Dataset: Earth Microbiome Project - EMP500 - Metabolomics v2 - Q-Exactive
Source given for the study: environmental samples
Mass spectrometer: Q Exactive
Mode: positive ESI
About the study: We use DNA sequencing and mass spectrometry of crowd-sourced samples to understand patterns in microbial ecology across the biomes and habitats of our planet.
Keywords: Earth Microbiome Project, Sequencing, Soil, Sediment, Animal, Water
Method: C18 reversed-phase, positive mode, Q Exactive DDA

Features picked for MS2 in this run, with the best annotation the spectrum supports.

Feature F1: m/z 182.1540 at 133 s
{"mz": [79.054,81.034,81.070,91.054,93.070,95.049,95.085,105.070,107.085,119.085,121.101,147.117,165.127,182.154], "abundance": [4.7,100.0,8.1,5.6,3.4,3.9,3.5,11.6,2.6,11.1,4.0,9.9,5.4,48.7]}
Ion formula C11H20NO+; adduct and structure open. Confidence 0.97.
Assigned peaks: m/z 79.054 C6H7+ (C5H13NO lost) | m/z 81.034 C5H5O+ (C6H15N lost) | m/z 81.070 C6H9+ (C5H11NO lost) | m/z 91.054 C7H7+ (C4H13NO lost) | m/z 105.070 C8H9+ (C3H11NO lost) | m/z 119.085 C9H11+ (C2H9NO lost) | m/z 147.117 C11H15+ (H2O + NH3 lost) | m/z 165.127 C11H17O+ (NH3 lost) | m/z 182.154 precursor

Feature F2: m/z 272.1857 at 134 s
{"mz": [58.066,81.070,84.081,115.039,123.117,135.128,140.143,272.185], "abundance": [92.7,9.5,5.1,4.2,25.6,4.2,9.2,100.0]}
Ion C14H26NO4+, likely [M+H]+ of C14H25NO4; structure open. Class: Fatty Acyls. Confidence 0.98.
Assigned peaks: m/z 58.066 C3H8N+ | m/z 81.070 C6H9+ (C8H17NO4 lost) | m/z 84.081 C5H10N+ (C9H16O4 lost) | m/z 115.039 C5H7O3+ (C9H19NO lost) | m/z 123.117 C9H15+ (C5H11NO4 lost) | m/z 140.143 C9H18N+ (C5H8O4 lost) | m/z 272.185 precursor
Chance of each structure for C14H25NO4 [M+H]+: COC(=O)CCC(=O)OC1CC(C)(C)NC(C)(C)C1 (0.25) | CC1(C)CC(OC(=O)CCCC(=O)O)CC(C)(C)N1 (0.23) | CC(CC(=O)OC1CC(C)(C)NC(C)(C)C1)C(=O)O (0.04) | not listed (0.48)

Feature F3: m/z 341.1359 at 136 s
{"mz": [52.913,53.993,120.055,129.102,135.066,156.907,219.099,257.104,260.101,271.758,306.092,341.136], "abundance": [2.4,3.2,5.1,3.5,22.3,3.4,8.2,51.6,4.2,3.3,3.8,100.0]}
Ion C16H17N6O3+, likely [M+H]+ of C16H16N6O3; structure open. Class: Carboxylic acids and derivatives. Confidence 0.95.
Assigned peaks: m/z 120.055 C6H6N3+ | m/z 135.066 C6H7N4+ | m/z 219.099 C9H11N6O+ (C7H6O2 lost) | m/z 257.104 C13H13N4O2+ (C3H4N2O lost) | m/z 341.136 precursor
Chance of each structure for C16H16N6O3 [M+H]+: clathridimine, CN1C(=N)NC(=Nc2nc(Cc3ccc4c(c3)OCO4)cn2C)C1=O (0.45) | not listed (0.55)

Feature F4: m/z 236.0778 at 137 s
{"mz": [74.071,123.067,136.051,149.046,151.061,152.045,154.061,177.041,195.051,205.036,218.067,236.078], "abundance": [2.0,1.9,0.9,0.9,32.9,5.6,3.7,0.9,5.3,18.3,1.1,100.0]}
Ion C9H10N5O3+, likely [M+H]+ of C9H9N5O3; structure open. Confidence 0.90.
Assigned peaks: m/z 123.067 C5H7N4+ (C4H3NO3 lost) | m/z 151.061 C6H7N4O+ (C3H3NO2 lost) | m/z 152.045 C6H6N3O2+ (C3H4N2O lost) | m/z 154.061 C6H8N3O2+ (C3H2N2O lost) | m/z 195.051 C7H7N4O3+ (C2H3N lost) | m/z 205.036 C8H5N4O3+ (CH5N lost) | m/z 236.078 precursor

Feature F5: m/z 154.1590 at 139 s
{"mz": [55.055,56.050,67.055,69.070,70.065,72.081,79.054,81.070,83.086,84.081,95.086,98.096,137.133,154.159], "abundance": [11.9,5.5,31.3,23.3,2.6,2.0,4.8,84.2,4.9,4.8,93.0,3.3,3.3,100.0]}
Ion formula C10H20N+; adduct and structure open. Confidence 1.00.
Assigned peaks: m/z 55.055 C4H7+ (C6H13N lost) | m/z 56.050 C3H6N+ (C7H14 lost) | m/z 67.055 C5H7+ (C5H13N lost) | m/z 69.070 C5H9+ (C5H11N lost) | m/z 79.054 C6H7+ (C4H13N lost) | m/z 81.070 C6H9+ (C4H11N lost) | m/z 83.086 C6H11+ (C4H9N lost) | m/z 84.081 C5H10N+ (C5H10 lost) | m/z 95.086 C7H11+ (C3H9N lost) | m/z 154.159 precursor

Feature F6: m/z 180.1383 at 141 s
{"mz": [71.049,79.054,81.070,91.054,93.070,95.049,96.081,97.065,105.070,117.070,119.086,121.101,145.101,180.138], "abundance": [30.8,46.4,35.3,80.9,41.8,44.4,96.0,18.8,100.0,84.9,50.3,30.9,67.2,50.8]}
Ion formula C11H18NO+; adduct and structure open. Confidence 1.00.
Assigned peaks: m/z 71.049 C4H7O+ (C7H11N lost) | m/z 79.054 C6H7+ (C5H11NO lost) | m/z 81.070 C6H9+ (C5H9NO lost) | m/z 91.054 C7H7+ (C4H11NO lost) | m/z 93.070 C7H9+ (C4H9NO lost) | m/z 95.049 C6H7O+ (C5H11N lost) | m/z 96.081 C6H10N+ (C5H8O lost) | m/z 97.065 C6H9O+ (C5H9N lost) | m/z 105.070 C8H9+ (C3H9NO lost) | m/z 117.070 C9H9+ (C2H9NO lost) | m/z 119.086 C9H11+ (C2H7NO lost) | m/z 145.101 C11H13+ (H2O + NH3 lost) | m/z 180.138 precursor

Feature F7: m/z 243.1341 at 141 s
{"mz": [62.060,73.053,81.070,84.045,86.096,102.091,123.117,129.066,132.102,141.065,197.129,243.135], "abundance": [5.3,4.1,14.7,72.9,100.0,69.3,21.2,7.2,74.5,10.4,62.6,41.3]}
Ion formula C11H19N2O4+; adduct and structure open. Class: Carboxylic acids and derivatives. Confidence 1.00.
Assigned peaks: m/z 62.060 C2H8NO+ (C9H11NO3 lost) | m/z 81.070 C6H9+ (C5H10N2O4 lost) | m/z 84.045 C4H6NO+ (C7H13NO3 lost) | m/z 86.096 C5H12N+ (C6H7NO4 lost) | m/z 102.091 C5H12NO+ (C6H7NO3 lost) | m/z 123.117 C9H15+ (C2H4N2O4 lost) | m/z 129.066 C5H9N2O2+ (C6H10O2 lost) | m/z 132.102 C6H14NO2+ (C5H5NO2 lost) | m/z 141.065 C6H9N2O2+ (C5H10O2 lost) | m/z 197.129 C10H17N2O2+ (CH2O2 lost) | m/z 243.135 precursor
Chance of each structure: Pyroglutamylleucine, CC(C)CC(NC(=O)C1CCC(=O)N1)C(=O)O as [M+H]+ (0.22) | CC(C)CC1NC(=O)C(CCC(=O)O)NC1=O as [M+H]+ (0.11) | Glu-Leu, CC(C)CC(NC(=O)C(N)CCC(=O)O)C(=O)O as [M+H-H2O]+ (0.06) | PyroglutamylIsoleucine, CCC(C)C(NC(=O)C1CCC(=O)N1)C(=O)O as [M+H]+ (0.04) | not listed (0.57)

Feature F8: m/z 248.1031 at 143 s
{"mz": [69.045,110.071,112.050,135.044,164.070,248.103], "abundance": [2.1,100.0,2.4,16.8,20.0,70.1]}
Ion C12H14N3O3+, likely [M+H]+ of C12H13N3O3; structure open. Confidence 0.98.
Assigned peaks: m/z 110.071 C5H8N3+ (C7H6O3 lost) | m/z 135.044 C8H7O2+ (C4H7N3O lost) | m/z 164.070 C9H10NO2+ (C3H4N2O lost) | m/z 248.103 precursor

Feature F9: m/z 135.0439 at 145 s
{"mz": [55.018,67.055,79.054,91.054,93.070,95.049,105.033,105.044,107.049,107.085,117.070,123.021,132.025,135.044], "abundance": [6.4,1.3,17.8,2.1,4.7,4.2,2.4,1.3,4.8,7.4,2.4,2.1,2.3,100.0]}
Ion formula C8H7O2+; adduct and structure open. Confidence 1.00.
Assigned peaks: m/z 55.018 C3H3O+ (C5H4O lost) | m/z 79.054 C6H7+ (C2O2 lost) | m/z 91.054 C7H7+ (CO2 lost) | m/z 105.033 C7H5O+ (CH2O lost) | m/z 107.049 C7H7O+ (CO lost) | m/z 135.044 precursor

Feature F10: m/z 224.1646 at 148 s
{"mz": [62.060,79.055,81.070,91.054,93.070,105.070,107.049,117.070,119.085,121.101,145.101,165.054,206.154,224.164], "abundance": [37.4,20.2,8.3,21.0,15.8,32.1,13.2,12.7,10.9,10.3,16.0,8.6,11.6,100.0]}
Ion formula C13H22NO2+; adduct and structure open. Confidence 0.98.
Assigned peaks: m/z 62.060 C2H8NO+ (C11H14O lost) | m/z 79.055 C6H7+ (C7H15NO2 lost) | m/z 81.070 C6H9+ (C7H13NO2 lost) | m/z 91.054 C7H7+ (C6H15NO2 lost) | m/z 93.070 C7H9+ (C6H13NO2 lost) | m/z 105.070 C8H9+ (C5H13NO2 lost) | m/z 107.049 C7H7O+ (C6H15NO lost) | m/z 117.070 C9H9+ (C4H13NO2 lost) | m/z 119.085 C9H11+ (C4H11NO2 lost) | m/z 145.101 C11H13+ (C2H9NO2 lost) | m/z 206.154 C13H20NO+ (H2O lost) | m/z 224.164 precursor

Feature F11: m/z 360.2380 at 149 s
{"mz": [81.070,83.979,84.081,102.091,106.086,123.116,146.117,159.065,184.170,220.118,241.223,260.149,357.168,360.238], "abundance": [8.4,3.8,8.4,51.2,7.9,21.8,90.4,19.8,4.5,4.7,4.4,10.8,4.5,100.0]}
Ion C18H34NO6+, likely [M+H]+ of C18H33NO6; structure open. Confidence 0.98.
Assigned peaks: m/z 81.070 C6H9+ | m/z 84.081 C5H10N+ | m/z 102.091 C5H12NO+ | m/z 106.086 C4H12NO2+ | m/z 123.116 C9H15+ | m/z 146.117 C7H16NO2+ | m/z 159.065 C7H11O4+ | m/z 184.170 C11H22NO+ (C7H12O5 lost) | m/z 220.118 C9H18NO5+ (C9H16O lost) | m/z 260.149 C12H22NO5+ (C6H12O lost) | m/z 360.238 precursor
Chance of each structure for C18H33NO6 [M+H]+: COC(=O)CCC(=O)OC1CC(C)(C)N(OCC(C)(C)O)C(C)(C)C1 (0.04) | CC(C)(O)CON1C(C)(C)CC(OC(=O)CCCC(=O)O)CC1(C)C (0.03) | CC1(C)CC(O)CC(C)(C)N1CCOCCOC(=O)CCCC(=O)O (in silico) (0.03) | not listed (0.90)

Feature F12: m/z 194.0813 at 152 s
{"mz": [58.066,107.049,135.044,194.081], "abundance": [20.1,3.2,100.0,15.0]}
Ion formula C10H12NO3+; adduct and structure open. Confidence 0.99.
Assigned peaks: m/z 58.066 C3H8N+ (C7H4O3 lost) | m/z 135.044 C8H7O2+ (C2H5NO lost) | m/z 194.081 precursor
Chance of each structure for C10H11NO3 [M+H]+: Phenylacetylglycine, O=C(O)CNC(=O)Cc1ccccc1 (0.11) | not listed (0.89)

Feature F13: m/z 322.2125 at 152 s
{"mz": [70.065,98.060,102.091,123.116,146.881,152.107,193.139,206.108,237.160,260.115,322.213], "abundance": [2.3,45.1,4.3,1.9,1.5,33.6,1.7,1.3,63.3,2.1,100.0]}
Ion C17H28N3O3+, likely [M+H]+ of C17H27N3O3; structure open. Confidence 0.73.
Assigned peaks: m/z 98.060 C5H8NO+ | m/z 102.091 C5H12NO+ | m/z 152.107 C9H14NO+ (C8H14N2O2 lost) | m/z 237.160 C13H21N2O2+ (C4H7NO lost) | m/z 322.213 precursor

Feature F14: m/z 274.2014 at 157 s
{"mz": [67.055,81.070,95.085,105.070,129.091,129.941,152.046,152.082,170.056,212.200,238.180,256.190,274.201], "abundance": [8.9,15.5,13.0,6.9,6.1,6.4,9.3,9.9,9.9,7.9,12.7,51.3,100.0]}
Best ion formula, uncertain: C14H28NO4+. Confidence 0.83.
Assigned peaks: m/z 67.055 C5H7+ | m/z 81.070 C6H9+ (C8H19NO4 lost) | m/z 95.085 C7H11+ (C7H17NO4 lost) | m/z 105.070 C8H9+ (C6H19NO4 lost) | m/z 129.091 C7H13O2+ (C7H15NO2 lost) | m/z 212.200 C13H26NO+ (CH2O3 lost) | m/z 238.180 C14H24NO2+ (2 H2O lost) | m/z 256.190 C14H26NO3+ (H2O lost) | m/z 274.201 precursor

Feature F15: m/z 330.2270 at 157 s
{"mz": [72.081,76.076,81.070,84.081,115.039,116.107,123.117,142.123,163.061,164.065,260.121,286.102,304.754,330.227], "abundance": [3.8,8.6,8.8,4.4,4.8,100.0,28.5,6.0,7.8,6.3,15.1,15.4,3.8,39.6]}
Ion C17H32NO5+, likely [M+H]+ of C17H31NO5; structure open. Class: Fatty Acyls. Confidence 0.93.
Assigned peaks: m/z 76.076 C3H10NO+ | m/z 81.070 C6H9+ | m/z 84.081 C5H10N+ | m/z 115.039 C5H7O3+ | m/z 116.107 C6H14NO+ | m/z 123.117 C9H15+ | m/z 142.123 C8H16NO+ (C9H16O4 lost) | m/z 163.061 C6H11O5+ (C11H21N lost) | m/z 330.227 precursor
Chance of each structure for C17H31NO5 [M+H]+: COCCN1C(C)(C)CC(OC(=O)CCCC(=O)O)CC1(C)C (in silico) (0.09) | COCCN1C(C)(C)CC(OC(=O)CCC(=O)OC)CC1(C)C (in silico) (0.06) | not listed (0.85)

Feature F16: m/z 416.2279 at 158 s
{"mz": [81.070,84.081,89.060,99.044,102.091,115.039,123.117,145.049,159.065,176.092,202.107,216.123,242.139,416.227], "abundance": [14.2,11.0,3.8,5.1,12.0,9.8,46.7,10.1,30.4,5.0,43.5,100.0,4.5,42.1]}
Ion C20H34NO8+, likely [M+H]+ of C20H33NO8; structure open. Confidence 0.95.
Assigned peaks: m/z 81.070 C6H9+ | m/z 84.081 C5H10N+ | m/z 99.044 C5H7O2+ | m/z 102.091 C5H12NO+ | m/z 115.039 C5H7O3+ | m/z 123.117 C9H15+ | m/z 145.049 C6H9O4+ | m/z 159.065 C7H11O4+ | m/z 176.092 C7H14NO4+ | m/z 202.107 C9H16NO4+ | m/z 216.123 C10H18NO4+ | m/z 242.139 C12H20NO4+ (C8H14O4 lost) | m/z 416.227 precursor

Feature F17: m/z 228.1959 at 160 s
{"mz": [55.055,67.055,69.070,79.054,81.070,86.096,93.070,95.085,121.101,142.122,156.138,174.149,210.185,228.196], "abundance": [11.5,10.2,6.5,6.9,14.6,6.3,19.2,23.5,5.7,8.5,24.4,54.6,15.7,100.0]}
Ion formula C13H26NO2+; adduct and structure open. Confidence 0.98.
Assigned peaks: m/z 55.055 C4H7+ (C9H19NO2 lost) | m/z 67.055 C5H7+ (C8H19NO2 lost) | m/z 69.070 C5H9+ (C8H17NO2 lost) | m/z 79.054 C6H7+ (C7H19NO2 lost) | m/z 81.070 C6H9+ (C7H17NO2 lost) | m/z 86.096 C5H12N+ (C8H14O2 lost) | m/z 93.070 C7H9+ (C6H17NO2 lost) | m/z 95.085 C7H11+ (C6H15NO2 lost) | m/z 142.122 C8H16NO+ (C5H10O lost) | m/z 156.138 C9H18NO+ (C4H8O lost) | m/z 174.149 C9H20NO2+ (C4H6 lost) | m/z 210.185 C13H24NO+ (H2O lost) | m/z 228.196 precursor

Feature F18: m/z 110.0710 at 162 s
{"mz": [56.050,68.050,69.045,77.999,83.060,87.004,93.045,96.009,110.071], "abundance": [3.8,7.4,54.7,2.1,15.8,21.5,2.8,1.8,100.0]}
Ion formula C5H8N3+; adduct and structure open. Confidence 1.00.
Assigned peaks: m/z 56.050 C3H6N+ (C2H2N2 lost) | m/z 68.050 C4H6N+ (CH2N2 lost) | m/z 69.045 C3H5N2+ (C2H3N lost) | m/z 83.060 C4H7N2+ (HCN lost) | m/z 93.045 C5H5N2+ (NH3 lost) | m/z 110.071 precursor

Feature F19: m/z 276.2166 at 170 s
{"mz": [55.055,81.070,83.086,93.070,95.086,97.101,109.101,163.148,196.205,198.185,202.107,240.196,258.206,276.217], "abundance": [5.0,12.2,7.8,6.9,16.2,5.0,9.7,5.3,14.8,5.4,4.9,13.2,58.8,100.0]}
Ion C14H30NO4+, likely [M+H]+ of C14H29NO4; structure open. Confidence 0.95.
Assigned peaks: m/z 55.055 C4H7+ | m/z 81.070 C6H9+ (C8H21NO4 lost) | m/z 83.086 C6H11+ (C8H19NO4 lost) | m/z 93.070 C7H9+ (C7H21NO4 lost) | m/z 95.086 C7H11+ (C7H19NO4 lost) | m/z 97.101 C7H13+ (C7H17NO4 lost) | m/z 109.101 C8H13+ (C6H17NO4 lost) | m/z 163.148 C12H19+ (C2H11NO4 lost) | m/z 198.185 C12H24NO+ (C2H6O3 lost) | m/z 240.196 C14H26NO2+ (2 H2O lost) | m/z 258.206 C14H28NO3+ (H2O lost) | m/z 276.217 precursor

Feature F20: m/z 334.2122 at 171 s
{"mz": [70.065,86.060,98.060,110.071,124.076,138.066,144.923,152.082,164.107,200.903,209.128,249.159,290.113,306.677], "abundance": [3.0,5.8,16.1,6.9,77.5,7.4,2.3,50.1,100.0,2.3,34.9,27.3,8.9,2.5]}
Ion C18H28N3O3+, likely [M+H]+ of C18H27N3O3; structure open. Confidence 0.89.
Assigned peaks: m/z 86.060 C4H8NO+ | m/z 98.060 C5H8NO+ | m/z 110.071 C5H8N3+ | m/z 124.076 C7H10NO+ | m/z 138.066 C6H8N3O+ (C12H20O2 lost) | m/z 152.082 C7H10N3O+ (C11H18O2 lost) | m/z 164.107 C10H14NO+ (C8H14N2O2 lost) | m/z 209.128 C11H17N2O2+ (C7H11NO lost) | m/z 249.159 C14H21N2O2+ (C4H7NO lost)
Chance of each structure for C18H27N3O3 [M+H]+: O=C1CCCN1C=CCC(CCN1CCCC1=O)N1CCCC1=O (in silico) (0.07) | O=C1CCCN1C1CC(N2CCCC2=O)CC(N2CCCC2=O)C1 (in silico) (0.03) | not listed (0.90)

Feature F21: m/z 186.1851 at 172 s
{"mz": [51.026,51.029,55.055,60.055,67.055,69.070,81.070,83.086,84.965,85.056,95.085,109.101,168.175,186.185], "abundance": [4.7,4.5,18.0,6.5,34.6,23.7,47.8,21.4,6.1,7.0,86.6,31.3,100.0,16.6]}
Ion C11H24NO+, likely [M+H]+ of C11H23NO; structure open. Confidence 0.94.
Assigned peaks: m/z 55.055 C4H7+ (C7H17NO lost) | m/z 67.055 C5H7+ (C6H17NO lost) | m/z 69.070 C5H9+ (C6H15NO lost) | m/z 81.070 C6H9+ (C5H15NO lost) | m/z 83.086 C6H11+ (C5H13NO lost) | m/z 95.085 C7H11+ (C4H13NO lost) | m/z 109.101 C8H13+ (C3H11NO lost) | m/z 168.175 C11H22N+ (H2O lost) | m/z 186.185 precursor

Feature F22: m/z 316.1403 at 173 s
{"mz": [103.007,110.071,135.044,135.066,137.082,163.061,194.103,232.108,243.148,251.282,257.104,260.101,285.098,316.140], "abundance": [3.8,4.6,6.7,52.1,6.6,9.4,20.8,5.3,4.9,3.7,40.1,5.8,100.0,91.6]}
Ion formula C15H18N5O3+; adduct and structure open. Confidence 0.98.
Assigned peaks: m/z 110.071 C5H8N3+ | m/z 135.044 C8H7O2+ (C7H11N5O lost) | m/z 135.066 C6H7N4+ (C9H11NO3 lost) | m/z 137.082 C6H9N4+ (C9H9NO3 lost) | m/z 163.061 C7H7N4O+ (C8H11NO2 lost) | m/z 194.103 C8H12N5O+ (C7H6O2 lost) | m/z 232.108 C12H14N3O2+ (C3H4N2O lost) | m/z 257.104 C13H13N4O2+ (C2H5NO lost) | m/z 285.098 C14H13N4O3+ (CH5N lost) | m/z 316.140 precursor

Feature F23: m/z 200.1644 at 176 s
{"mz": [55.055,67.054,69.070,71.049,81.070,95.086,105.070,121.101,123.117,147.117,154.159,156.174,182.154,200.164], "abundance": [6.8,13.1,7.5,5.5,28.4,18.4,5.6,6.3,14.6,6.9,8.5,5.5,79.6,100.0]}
Ion C11H22NO2+, likely [M+H]+ of C11H21NO2; structure open. Confidence 0.75.
Assigned peaks: m/z 55.055 C4H7+ (C7H15NO2 lost) | m/z 67.054 C5H7+ (C6H15NO2 lost) | m/z 69.070 C5H9+ (C6H13NO2 lost) | m/z 71.049 C4H7O+ (C7H15NO lost) | m/z 81.070 C6H9+ (C5H13NO2 lost) | m/z 95.086 C7H11+ (C4H11NO2 lost) | m/z 105.070 C8H9+ (C3H13NO2 lost) | m/z 123.117 C9H15+ (C2H7NO2 lost) | m/z 147.117 C11H15+ (2 H2O + NH3 lost) | m/z 154.159 C10H20N+ (CH2O2 lost) | m/z 156.174 C10H22N+ (CO2 lost) | m/z 182.154 C11H20NO+ (H2O lost) | m/z 200.164 precursor
Chance of each structure: 11-iminoundecanoic acid, N=CCCCCCCCCCC(=O)O as [M+H]+ (0.25) | 11-amino-10-hydroxyundecanoic acid, NCC(O)CCCCCCCCC(=O)O as [M+H-H2O]+ (0.08) | not listed (0.67)

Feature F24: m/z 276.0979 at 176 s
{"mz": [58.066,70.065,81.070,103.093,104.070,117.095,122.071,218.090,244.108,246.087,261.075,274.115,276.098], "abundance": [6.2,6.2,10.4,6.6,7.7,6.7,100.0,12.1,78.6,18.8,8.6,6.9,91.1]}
Formula only (level 4): C13H13N3O4, [M+H]+.
Assigned peaks: m/z 58.066 C3H8N+ | m/z 70.065 C4H8N+ | m/z 81.070 C6H9+ (C7H5N3O4 lost) | m/z 122.071 C6H8N3+ (C7H6O4 lost) | m/z 246.087 C12H12N3O3+ (CH2O lost) | m/z 276.098 precursor

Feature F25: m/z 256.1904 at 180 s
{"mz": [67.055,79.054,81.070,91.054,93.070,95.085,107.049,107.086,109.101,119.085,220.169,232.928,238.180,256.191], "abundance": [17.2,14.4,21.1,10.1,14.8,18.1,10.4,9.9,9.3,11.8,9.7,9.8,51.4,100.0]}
Ion formula C14H26NO3+; adduct and structure open. Confidence 0.98.
Assigned peaks: m/z 67.055 C5H7+ (C9H19NO3 lost) | m/z 79.054 C6H7+ (C8H19NO3 lost) | m/z 81.070 C6H9+ (C8H17NO3 lost) | m/z 91.054 C7H7+ (C7H19NO3 lost) | m/z 93.070 C7H9+ (C7H17NO3 lost) | m/z 95.085 C7H11+ (C7H15NO3 lost) | m/z 107.049 C7H7O+ (C7H19NO2 lost) | m/z 107.086 C8H11+ (C6H15NO3 lost) | m/z 109.101 C8H13+ (C6H13NO3 lost) | m/z 119.085 C9H11+ (C5H15NO3 lost) | m/z 220.169 C14H22NO+ (2 H2O lost) | m/z 238.180 C14H24NO2+ (H2O lost) | m/z 256.191 precursor

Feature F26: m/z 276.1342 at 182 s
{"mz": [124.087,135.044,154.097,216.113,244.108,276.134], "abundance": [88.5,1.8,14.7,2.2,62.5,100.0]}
Ion C14H18N3O3+, likely [M+H]+ of C14H17N3O3; structure open. Class: Benzodioxoles. Confidence 0.94.
Assigned peaks: m/z 124.087 C6H10N3+ (C8H8O3 lost) | m/z 154.097 C7H12N3O+ (C7H6O2 lost) | m/z 244.108 C13H14N3O2+ (CH4O lost) | m/z 276.134 precursor

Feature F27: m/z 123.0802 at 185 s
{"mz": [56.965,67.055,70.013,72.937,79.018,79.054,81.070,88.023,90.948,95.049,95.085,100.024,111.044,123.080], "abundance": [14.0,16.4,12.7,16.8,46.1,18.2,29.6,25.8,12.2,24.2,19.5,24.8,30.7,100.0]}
Ion formula C8H11O+; adduct and structure open. May be an in-source fragment. Confidence 1.00.
Assigned peaks: m/z 67.055 C5H7+ (C3H4O lost) | m/z 79.018 C5H3O+ (C3H8 lost) | m/z 79.054 C6H7+ (C2H4O lost) | m/z 81.070 C6H9+ (C2H2O lost) | m/z 95.049 C6H7O+ (C2H4 lost) | m/z 95.085 C7H11+ (CO lost) | m/z 123.080 precursor

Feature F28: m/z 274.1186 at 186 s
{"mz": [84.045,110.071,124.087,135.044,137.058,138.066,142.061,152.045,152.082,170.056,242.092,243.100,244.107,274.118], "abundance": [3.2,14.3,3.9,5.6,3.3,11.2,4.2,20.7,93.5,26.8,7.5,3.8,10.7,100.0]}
Best ion formula, uncertain: C14H16N3O3+. Another ion of the same compound would help confirm this. Confidence 0.72.
Assigned peaks: m/z 110.071 C5H8N3+ (C9H8O3 lost) | m/z 124.087 C6H10N3+ (C8H6O3 lost) | m/z 135.044 C8H7O2+ (C6H9N3O lost) | m/z 138.066 C6H8N3O+ (C8H8O2 lost) | m/z 142.061 C5H8N3O2+ (C9H8O lost) | m/z 152.045 C6H6N3O2+ (C8H10O lost) | m/z 152.082 C7H10N3O+ (C7H6O2 lost) | m/z 170.056 C6H8N3O3+ (C8H8 lost) | m/z 242.092 C13H12N3O2+ (CH4O lost) | m/z 244.107 C13H14N3O2+ (CH2O lost) | m/z 274.118 precursor

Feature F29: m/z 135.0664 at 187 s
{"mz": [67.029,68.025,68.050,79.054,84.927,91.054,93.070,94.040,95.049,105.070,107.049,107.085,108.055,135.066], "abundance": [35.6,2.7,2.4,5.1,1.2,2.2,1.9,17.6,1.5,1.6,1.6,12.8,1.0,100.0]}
Ion formula C6H7N4+; adduct and structure open. Confidence 1.00.
Assigned peaks: m/z 67.029 C3H3N2+ (C3H4N2 lost) | m/z 68.050 C4H6N+ (C2HN3 lost) | m/z 94.040 C4H4N3+ (C2H3N lost) | m/z 135.066 precursor

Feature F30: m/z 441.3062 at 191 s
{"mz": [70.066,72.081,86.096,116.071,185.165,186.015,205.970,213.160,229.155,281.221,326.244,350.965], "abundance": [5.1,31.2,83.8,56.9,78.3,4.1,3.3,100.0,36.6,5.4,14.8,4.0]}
Ion C22H41N4O5+, likely [M+H]+ of C22H40N4O5; structure open. Confidence 0.97.
Assigned peaks: m/z 70.066 C4H8N+ | m/z 72.081 C4H10N+ | m/z 86.096 C5H12N+ | m/z 116.071 C5H10NO2+ | m/z 185.165 C10H21N2O+ | m/z 186.015 C5H4N3O5+ | m/z 213.160 C11H21N2O2+ | m/z 229.155 C11H21N2O3+ | m/z 281.221 C16H29N2O2+ (C6H12N2O3 lost) | m/z 326.244 C17H32N3O3+ (C5H9NO2 lost)

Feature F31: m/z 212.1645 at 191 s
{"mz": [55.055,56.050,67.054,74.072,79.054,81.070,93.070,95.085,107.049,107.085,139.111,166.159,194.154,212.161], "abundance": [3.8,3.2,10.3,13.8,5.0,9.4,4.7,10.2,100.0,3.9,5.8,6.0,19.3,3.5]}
Ion formula C12H22NO2+; adduct and structure open. Confidence 1.00.
Assigned peaks: m/z 67.054 C5H7+ (C7H15NO2 lost) | m/z 79.054 C6H7+ (C6H15NO2 lost) | m/z 81.070 C6H9+ (C6H13NO2 lost) | m/z 93.070 C7H9+ (C5H13NO2 lost) | m/z 95.085 C7H11+ (C5H11NO2 lost) | m/z 107.049 C7H7O+ (C5H15NO lost) | m/z 139.111 C9H15O+ (C3H7NO lost) | m/z 166.159 C11H20N+ (CH2O2 lost) | m/z 194.154 C12H20NO+ (H2O lost)

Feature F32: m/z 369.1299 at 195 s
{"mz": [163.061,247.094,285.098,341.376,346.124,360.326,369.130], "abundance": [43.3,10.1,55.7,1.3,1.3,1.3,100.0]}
Unassigned.

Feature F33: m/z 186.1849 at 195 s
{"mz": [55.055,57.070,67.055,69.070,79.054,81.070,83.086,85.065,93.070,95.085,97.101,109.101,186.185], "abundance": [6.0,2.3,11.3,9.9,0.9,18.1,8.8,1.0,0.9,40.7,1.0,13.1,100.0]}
Ion formula C11H24NO+; adduct and structure open. Confidence 1.00.
Assigned peaks: m/z 55.055 C4H7+ (C7H17NO lost) | m/z 57.070 C4H9+ (C7H15NO lost) | m/z 67.055 C5H7+ (C6H17NO lost) | m/z 69.070 C5H9+ (C6H15NO lost) | m/z 81.070 C6H9+ (C5H15NO lost) | m/z 83.086 C6H11+ (C5H13NO lost) | m/z 95.085 C7H11+ (C4H13NO lost) | m/z 109.101 C8H13+ (C3H11NO lost) | m/z 186.185 precursor
